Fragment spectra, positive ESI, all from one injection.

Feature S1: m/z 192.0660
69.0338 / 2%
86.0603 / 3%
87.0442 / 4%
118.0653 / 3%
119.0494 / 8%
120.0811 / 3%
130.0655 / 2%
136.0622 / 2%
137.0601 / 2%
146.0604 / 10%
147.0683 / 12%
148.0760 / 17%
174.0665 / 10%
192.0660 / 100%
Tentative composition C10H10NO3+. Observed at 58 s.
Assigned peaks: 192.0660 = C10H10NO3+ (precursor); 148.0760 = C9H10NO+ (CO2 lost); 147.0683 = C9H9NO+•; 146.0604 = C9H8NO+ (CH2O2 lost); 137.0601 = C8H9O2+ (C2HNO lost); 130.0655 = C9H8N+ (CH2O3 lost); 120.0811 = C8H10N+ (C2O3 lost); 119.0494 = C8H7O+ (C2H3NO2 lost); 118.0653 = C8H8N+ (C2H2O3 lost); 87.0442 = C4H7O2+ (C6H3NO lost); 69.0338 = C4H5O+ (C6H5NO2 lost)

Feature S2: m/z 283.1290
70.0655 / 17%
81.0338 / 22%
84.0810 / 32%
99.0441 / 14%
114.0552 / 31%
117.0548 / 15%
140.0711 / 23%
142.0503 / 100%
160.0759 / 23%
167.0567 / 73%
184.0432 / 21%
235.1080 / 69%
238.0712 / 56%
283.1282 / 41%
Ion formula C13H19N2O5+; adduct and structure open. Observed at 59 s.
Assigned peaks: 283.1282 = C13H19N2O5+ (precursor); 238.0712 = C11H12NO5+ (C2H7N lost); 235.1080 = C12H15N2O3+ (CH4O2 lost); 160.0759 = C10H10NO+ (C3H9NO4 lost); 142.0503 = C6H8NO3+ (C7H11NO2 lost); 140.0711 = C7H10NO2+ (C6H9NO3 lost); 117.0548 = C5H9O3+ (C8H10N2O2 lost); 114.0552 = C5H8NO2+ (C8H11NO3 lost); 99.0441 = C5H7O2+ (C8H12N2O3 lost); 84.0810 = C5H10N+ (C8H9NO5 lost); 81.0338 = C5H5O+; 70.0655 = C4H8N+

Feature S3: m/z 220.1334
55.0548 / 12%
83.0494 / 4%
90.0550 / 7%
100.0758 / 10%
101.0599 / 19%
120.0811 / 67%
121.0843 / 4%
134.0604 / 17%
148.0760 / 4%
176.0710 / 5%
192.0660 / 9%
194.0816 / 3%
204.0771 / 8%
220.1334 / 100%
Ion formula C13H18NO2+; adduct and structure open. Observed at 57 s.
Assigned peaks: 220.1334 = C13H18NO2+ (precursor); 176.0710 = C10H10NO2+ (C3H8 lost); 148.0760 = C9H10NO+ (C4H8O lost); 134.0604 = C8H8NO+ (C5H10O lost); 120.0811 = C8H10N+ (C5H8O2 lost); 101.0599 = C5H9O2+ (C8H9N lost); 100.0758 = C5H10NO+ (C8H8O lost); 90.0550 = C3H8NO2+ (C10H10 lost); 83.0494 = C5H7O+ (C8H11NO lost); 55.0548 = C4H7+ (C9H11NO2 lost)

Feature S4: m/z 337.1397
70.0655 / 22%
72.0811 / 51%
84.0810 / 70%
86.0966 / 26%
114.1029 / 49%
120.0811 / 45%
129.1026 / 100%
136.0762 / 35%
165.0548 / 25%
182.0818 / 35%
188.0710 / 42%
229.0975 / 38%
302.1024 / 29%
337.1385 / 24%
C16H21N2O6+; most likely C16H20N2O6 as [M+H]+. No structure assigned. Likely class: Carboxylic acids and derivatives. Observed at 63 s.
Assigned peaks: 337.1385 = C16H21N2O6+ (precursor); 302.1024 = C16H16NO5+ (H2O + NH3 lost); 229.0975 = C13H13N2O2+ (C3H8O4 lost); 188.0710 = C11H10NO2+ (C5H11NO4 lost); 182.0818 = C9H12NO3+ (C7H9NO3 lost); 165.0548 = C9H9O3+ (C7H12N2O3 lost); 136.0762 = C8H10NO+; 129.1026 = C6H13N2O+; 120.0811 = C8H10N+; 86.0966 = C5H12N+; 84.0810 = C5H10N+; 72.0811 = C4H10N+; 70.0655 = C4H8N+

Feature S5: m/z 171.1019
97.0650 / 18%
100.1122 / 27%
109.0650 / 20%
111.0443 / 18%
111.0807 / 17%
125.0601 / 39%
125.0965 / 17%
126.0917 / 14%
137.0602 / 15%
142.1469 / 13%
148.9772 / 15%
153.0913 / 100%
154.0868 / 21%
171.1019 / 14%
C9H15O3+; most likely C9H14O3 as [M+H]+. No structure assigned. Observed at 60 s.
Assigned peaks: 171.1019 = C9H15O3+ (precursor); 153.0913 = C9H13O2+ (H2O lost); 137.0602 = C8H9O2+ (CH6O lost); 125.0965 = C8H13O+ (CH2O2 lost); 125.0601 = C7H9O2+ (C2H6O lost); 111.0807 = C7H11O+ (C2H4O2 lost); 111.0443 = C6H7O2+ (C3H8O lost); 109.0650 = C7H9O+ (C2H6O2 lost); 97.0650 = C6H9O+ (C3H6O2 lost)

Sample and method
Organism: Homo sapiens
MS platform: Q Exactive
Preparation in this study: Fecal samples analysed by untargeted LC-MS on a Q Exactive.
Material: feces
Clinical group: inflammatory bowel disease
Title: IBD Stool Samples Metabolomics
